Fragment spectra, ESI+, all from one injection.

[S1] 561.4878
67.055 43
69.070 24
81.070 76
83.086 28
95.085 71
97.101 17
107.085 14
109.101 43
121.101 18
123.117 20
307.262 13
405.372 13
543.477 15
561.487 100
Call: The ion is C36H65O4+. Confidence 1.00. It comes off at 8.5 min.
Annotated peaks: m/z 561.487 C36H65O4+ (precursor); m/z 543.477 C36H63O3+; m/z 405.372 C27H49O2+; m/z 123.117 C9H15+; m/z 121.101 C9H13+; m/z 109.101 C8H13+; m/z 107.085 C8H11+; m/z 97.101 C7H13+; m/z 95.085 C7H11+; m/z 83.086 C6H11+; m/z 81.070 C6H9+; m/z 69.070 C5H9+; m/z 67.055 C5H7+

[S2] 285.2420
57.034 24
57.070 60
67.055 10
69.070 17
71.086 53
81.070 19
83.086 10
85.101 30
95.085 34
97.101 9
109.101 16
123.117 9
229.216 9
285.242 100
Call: [M+H-H2O]+ of MG 14:0, C17H34O4; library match, given at the level the spectrum supports. It comes off at 8.7 min.
Annotated peaks: m/z 285.242 C17H33O3+ (precursor); m/z 229.216 C14H29O2+; m/z 123.117 C9H15+; m/z 109.101 C8H13+; m/z 97.101 C7H13+; m/z 95.085 C7H11+; m/z 85.101 C6H13+; m/z 83.086 C6H11+; m/z 81.070 C6H9+; m/z 71.086 C5H11+; m/z 69.070 C5H9+; m/z 67.055 C5H7+; m/z 57.070 C4H9+; m/z 57.034 C3H5O+

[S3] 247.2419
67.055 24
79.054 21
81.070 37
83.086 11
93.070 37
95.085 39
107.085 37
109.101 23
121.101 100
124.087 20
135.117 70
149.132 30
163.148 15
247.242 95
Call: The ion is C18H31+. Confidence 1.00. It comes off at 8.4 min.
Annotated peaks: m/z 247.242 C18H31+ (precursor); m/z 163.148 C12H19+; m/z 149.132 C11H17+; m/z 135.117 C10H15+; m/z 121.101 C9H13+; m/z 109.101 C8H13+; m/z 107.085 C8H11+; m/z 95.085 C7H11+; m/z 93.070 C7H9+; m/z 83.086 C6H11+; m/z 81.070 C6H9+; m/z 79.054 C6H7+; m/z 67.055 C5H7+

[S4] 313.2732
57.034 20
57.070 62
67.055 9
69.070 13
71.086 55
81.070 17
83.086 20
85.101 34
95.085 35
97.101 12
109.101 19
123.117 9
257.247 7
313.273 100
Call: The ion is C19H37O3+. Confidence 1.00. It comes off at 8.6 min.
Annotated peaks: m/z 313.273 C19H37O3+ (precursor); m/z 257.247 C16H33O2+; m/z 123.117 C9H15+; m/z 109.101 C8H13+; m/z 97.101 C7H13+; m/z 95.085 C7H11+; m/z 85.101 C6H13+; m/z 83.086 C6H11+; m/z 81.070 C6H9+; m/z 71.086 C5H11+; m/z 69.070 C5H9+; m/z 67.055 C5H7+; m/z 57.070 C4H9+; m/z 57.034 C3H5O+

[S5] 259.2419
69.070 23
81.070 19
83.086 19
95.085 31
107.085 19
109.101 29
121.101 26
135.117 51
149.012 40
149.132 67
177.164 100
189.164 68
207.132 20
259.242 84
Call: The ion is C19H31+. Confidence 1.00. It comes off at 8.5 min.
Annotated peaks: m/z 259.242 C19H31+ (precursor); m/z 189.164 C14H21+; m/z 177.164 C13H21+; m/z 149.132 C11H17+; m/z 135.117 C10H15+; m/z 121.101 C9H13+; m/z 109.101 C8H13+; m/z 107.085 C8H11+; m/z 95.085 C7H11+; m/z 83.086 C6H11+; m/z 81.070 C6H9+; m/z 69.070 C5H9+

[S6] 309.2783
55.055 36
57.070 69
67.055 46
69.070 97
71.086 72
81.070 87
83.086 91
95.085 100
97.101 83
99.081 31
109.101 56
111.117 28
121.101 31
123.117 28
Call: The ion is C20H37O2+. Confidence 1.00. It comes off at 8.4 min.
Annotated peaks: m/z 123.117 C9H15+; m/z 121.101 C9H13+; m/z 111.117 C8H15+; m/z 109.101 C8H13+; m/z 99.081 C6H11O+; m/z 97.101 C7H13+; m/z 95.085 C7H11+; m/z 83.086 C6H11+; m/z 81.070 C6H9+; m/z 71.086 C5H11+; m/z 69.070 C5H9+; m/z 67.055 C5H7+; m/z 57.070 C4H9+; m/z 55.055 C4H7+

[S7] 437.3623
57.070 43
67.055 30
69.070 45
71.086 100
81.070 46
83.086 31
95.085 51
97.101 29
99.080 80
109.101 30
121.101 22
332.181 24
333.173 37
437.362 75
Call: C27H49O4+; most likely C27H50O5 as [M+H-H2O]+. No structure assigned. Confidence 0.91. It comes off at 8.7 min.
Annotated peaks: m/z 437.362 C27H49O4+ (precursor); m/z 121.101 C9H13+; m/z 109.101 C8H13+; m/z 99.080 C6H11O+; m/z 97.101 C7H13+; m/z 95.085 C7H11+; m/z 83.086 C6H11+; m/z 81.070 C6H9+; m/z 71.086 C5H11+; m/z 69.070 C5H9+; m/z 67.055 C5H7+; m/z 57.070 C4H9+

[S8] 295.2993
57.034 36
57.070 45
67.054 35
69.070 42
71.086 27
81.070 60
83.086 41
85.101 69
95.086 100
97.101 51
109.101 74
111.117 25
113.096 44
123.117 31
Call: The ion is C20H39O+. Confidence 0.99. It comes off at 8.6 min.
Annotated peaks: m/z 123.117 C9H15+; m/z 113.096 C7H13O+; m/z 111.117 C8H15+; m/z 109.101 C8H13+; m/z 97.101 C7H13+; m/z 95.086 C7H11+; m/z 85.101 C6H13+; m/z 83.086 C6H11+; m/z 81.070 C6H9+; m/z 71.086 C5H11+; m/z 69.070 C5H9+; m/z 67.054 C5H7+; m/z 57.070 C4H9+; m/z 57.034 C3H5O+

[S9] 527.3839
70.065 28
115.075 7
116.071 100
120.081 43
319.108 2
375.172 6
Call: C32H51N2O4+; most likely C32H50N2O4 as [M+H]+. No structure assigned. Confidence 0.99. It comes off at 8.7 min.
Chance of each structure for C32H50N2O4 [M+H]+: CCCCCCCCC=CCCCCCCCC(=O)NC(Cc1ccccc1)C(=O)N1CCCC1C(=O)O (in silico): 0.21; other: 0.79
Annotated peaks: m/z 120.081 C8H10N+; m/z 116.071 C5H10NO2+; m/z 115.075 C6H11O2+; m/z 70.065 C4H8N+

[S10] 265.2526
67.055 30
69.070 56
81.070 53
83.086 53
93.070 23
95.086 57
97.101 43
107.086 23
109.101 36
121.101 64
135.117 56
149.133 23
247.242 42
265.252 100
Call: The ion is C18H33O+. Confidence 1.00. It comes off at 8.4 min.
Annotated peaks: m/z 265.252 C18H33O+ (precursor); m/z 247.242 C18H31+; m/z 149.133 C11H17+; m/z 135.117 C10H15+; m/z 121.101 C9H13+; m/z 109.101 C8H13+; m/z 107.086 C8H11+; m/z 97.101 C7H13+; m/z 95.086 C7H11+; m/z 93.070 C7H9+; m/z 83.086 C6H11+; m/z 81.070 C6H9+; m/z 69.070 C5H9+; m/z 67.055 C5H7+

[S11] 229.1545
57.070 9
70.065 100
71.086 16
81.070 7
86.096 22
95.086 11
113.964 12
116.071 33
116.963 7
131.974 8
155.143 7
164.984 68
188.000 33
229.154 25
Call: C11H21N2O3+; most likely C11H20N2O3 as [M+H]+. No structure assigned. Confidence 0.99. It comes off at 8.5 min.
Annotated peaks: m/z 229.154 C11H21N2O3+ (precursor); m/z 155.143 C10H19O+; m/z 116.071 C5H10NO2+; m/z 95.086 C7H11+; m/z 86.096 C5H12N+; m/z 81.070 C6H9+; m/z 71.086 C5H11+; m/z 70.065 C4H8N+; m/z 57.070 C4H9+

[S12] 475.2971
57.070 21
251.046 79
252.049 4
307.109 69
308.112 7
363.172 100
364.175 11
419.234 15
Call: C28H44O4P+; most likely C28H43O4P as [M+H]+. No structure assigned. Likely class: Organic phosphoric acids and derivatives. Confidence 0.90. It comes off at 8.7 min.
Chance of each structure for C28H43O4P [M+H]+: bis(2,4-ditert-butylphenyl) hydrogen phosphate, CC(C)(C)c1ccc(OP(=O)(O)Oc2ccc(C(C)(C)C)cc2C(C)(C)C)c(C(C)(C)C)c1: 0.30; bis(2,6-ditert-butylphenyl) hydrogen phosphate, CC(C)(C)c1cccc(C(C)(C)C)c1OP(=O)(O)Oc1c(C(C)(C)C)cccc1C(C)(C)C: 0.07; CC(C)(C)CC(C)(C)c1ccc(OP(=O)(O)Oc2ccc(C(C)(C)CC(C)(C)C)cc2)cc1: 0.04; bis(3,5-ditert-butylphenyl) hydrogen phosphate, CC(C)(C)c1cc(OP(=O)(O)Oc2cc(C(C)(C)C)cc(C(C)(C)C)c2)cc(C(C)(C)C)c1: 0.03; other: 0.56
Annotated peaks: m/z 419.234 C24H36O4P+; m/z 363.172 C20H28O4P+; m/z 307.109 C16H20O4P+; m/z 251.046 C12H12O4P+; m/z 57.070 C4H9+

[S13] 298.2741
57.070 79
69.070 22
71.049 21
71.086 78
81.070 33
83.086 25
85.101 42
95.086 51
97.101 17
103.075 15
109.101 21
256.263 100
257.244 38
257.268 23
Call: The ion is C18H36NO2+. Confidence 1.00. It comes off at 8.4 min.
Annotated peaks: m/z 256.263 C16H34NO+; m/z 109.101 C8H13+; m/z 103.075 C5H11O2+; m/z 97.101 C7H13+; m/z 95.086 C7H11+; m/z 85.101 C6H13+; m/z 83.086 C6H11+; m/z 81.070 C6H9+; m/z 71.086 C5H11+; m/z 71.049 C4H7O+; m/z 69.070 C5H9+; m/z 57.070 C4H9+

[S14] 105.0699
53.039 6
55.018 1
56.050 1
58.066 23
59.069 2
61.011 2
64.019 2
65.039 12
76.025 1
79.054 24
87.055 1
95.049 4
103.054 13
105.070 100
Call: The ion is C8H9+. Confidence 1.00. It comes off at 8.4 min.
Annotated peaks: m/z 105.070 C8H9+ (precursor); m/z 79.054 C6H7+; m/z 65.039 C5H5+; m/z 53.039 C4H5+

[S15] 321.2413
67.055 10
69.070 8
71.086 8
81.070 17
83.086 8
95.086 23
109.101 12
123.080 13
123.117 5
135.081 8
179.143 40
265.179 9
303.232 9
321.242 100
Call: The ion is C20H33O3+. Confidence 1.00. It comes off at 8.4 min.
Annotated peaks: m/z 321.242 C20H33O3+ (precursor); m/z 303.232 C20H31O2+; m/z 265.179 C16H25O3+; m/z 179.143 C12H19O+; m/z 135.081 C9H11O+; m/z 123.117 C9H15+; m/z 123.080 C8H11O+; m/z 109.101 C8H13+; m/z 95.086 C7H11+; m/z 83.086 C6H11+; m/z 81.070 C6H9+; m/z 71.086 C5H11+; m/z 69.070 C5H9+; m/z 67.055 C5H7+

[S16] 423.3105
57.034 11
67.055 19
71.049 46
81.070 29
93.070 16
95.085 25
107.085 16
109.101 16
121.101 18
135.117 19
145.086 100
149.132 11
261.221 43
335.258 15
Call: The ion is C25H43O5+. Confidence 1.00. It comes off at 8.7 min.
Annotated peaks: m/z 335.258 C21H35O3+; m/z 261.221 C18H29O+; m/z 149.132 C11H17+; m/z 145.086 C7H13O3+; m/z 135.117 C10H15+; m/z 121.101 C9H13+; m/z 109.101 C8H13+; m/z 107.085 C8H11+; m/z 95.085 C7H11+; m/z 93.070 C7H9+; m/z 81.070 C6H9+; m/z 71.049 C4H7O+; m/z 67.055 C5H7+; m/z 57.034 C3H5O+

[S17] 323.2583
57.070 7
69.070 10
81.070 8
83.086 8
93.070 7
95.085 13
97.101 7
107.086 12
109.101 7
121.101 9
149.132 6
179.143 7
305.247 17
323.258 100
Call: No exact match. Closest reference: FA 18:1 ([M+H-H2O]+ 265.2526), shifted by +58.0055 (+C2H2O2). Ion formula C20H35O3+. Treat the relationship as a lead only. It comes off at 8.5 min.
Annotated peaks: m/z 323.258 C20H35O3+ (precursor); m/z 305.247 C20H33O2+; m/z 149.132 C11H17+; m/z 121.101 C9H13+; m/z 109.101 C8H13+; m/z 107.086 C8H11+; m/z 97.101 C7H13+; m/z 95.085 C7H11+; m/z 93.070 C7H9+; m/z 83.086 C6H11+; m/z 81.070 C6H9+; m/z 69.070 C5H9+; m/z 57.070 C4H9+

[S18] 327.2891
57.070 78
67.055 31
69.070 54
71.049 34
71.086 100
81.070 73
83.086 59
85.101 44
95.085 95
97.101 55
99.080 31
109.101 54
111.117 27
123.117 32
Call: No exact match. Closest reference: MG 14:0 ([M+H-H2O]+ 285.2424), shifted by +42.0470 (+C3H6). Ion formula C20H39O3+. Suggests C3H6 more (longer chain). The link is tentative. It comes off at 8.4 min.
Annotated peaks: m/z 123.117 C9H15+; m/z 111.117 C8H15+; m/z 109.101 C8H13+; m/z 99.080 C6H11O+; m/z 97.101 C7H13+; m/z 95.085 C7H11+; m/z 85.101 C6H13+; m/z 83.086 C6H11+; m/z 81.070 C6H9+; m/z 71.086 C5H11+; m/z 69.070 C5H9+; m/z 67.055 C5H7+; m/z 57.070 C4H9+

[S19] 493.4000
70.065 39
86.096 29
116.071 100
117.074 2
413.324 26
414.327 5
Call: C29H53N2O4+; most likely C29H52N2O4 as [M+H]+. No structure assigned. Likely class: Carboxylic acids and derivatives. Confidence 0.98. It comes off at 8.7 min.
Annotated peaks: m/z 116.071 C5H10NO2+; m/z 86.096 C5H12N+; m/z 70.065 C4H8N+

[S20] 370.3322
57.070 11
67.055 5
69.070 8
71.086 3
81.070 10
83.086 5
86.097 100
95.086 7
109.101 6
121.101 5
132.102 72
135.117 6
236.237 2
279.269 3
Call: C22H44NO3+; most likely C22H43NO3 as [M+H]+. No structure assigned. Likely class: Carboxylic acids and derivatives. Confidence 0.97. It comes off at 8.7 min.
Chance of each structure for C22H43NO3 [M+H]+: Leu-C16:0, CCCCCCCCCCCCCCCC(=O)NC(CC(C)C)C(=O)O: 0.30; N-Palmitoyl isoleucine, CCCCCCCCCCCCCCCC(=O)NC(C(=O)O)C(C)CC: 0.09; other: 0.61
Annotated peaks: m/z 135.117 C10H15+; m/z 132.102 C6H14NO2+; m/z 121.101 C9H13+; m/z 109.101 C8H13+; m/z 95.086 C7H11+; m/z 86.097 C5H12N+; m/z 83.086 C6H11+; m/z 81.070 C6H9+; m/z 69.070 C5H9+; m/z 67.055 C5H7+; m/z 57.070 C4H9+

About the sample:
Source given for the study: food fermentation metagenome
Acquired on: Q Exactive
Preparation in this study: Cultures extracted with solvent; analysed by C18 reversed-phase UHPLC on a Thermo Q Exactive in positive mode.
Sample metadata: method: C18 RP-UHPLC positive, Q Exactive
Study: cheese cultures - Jan 2018
Repository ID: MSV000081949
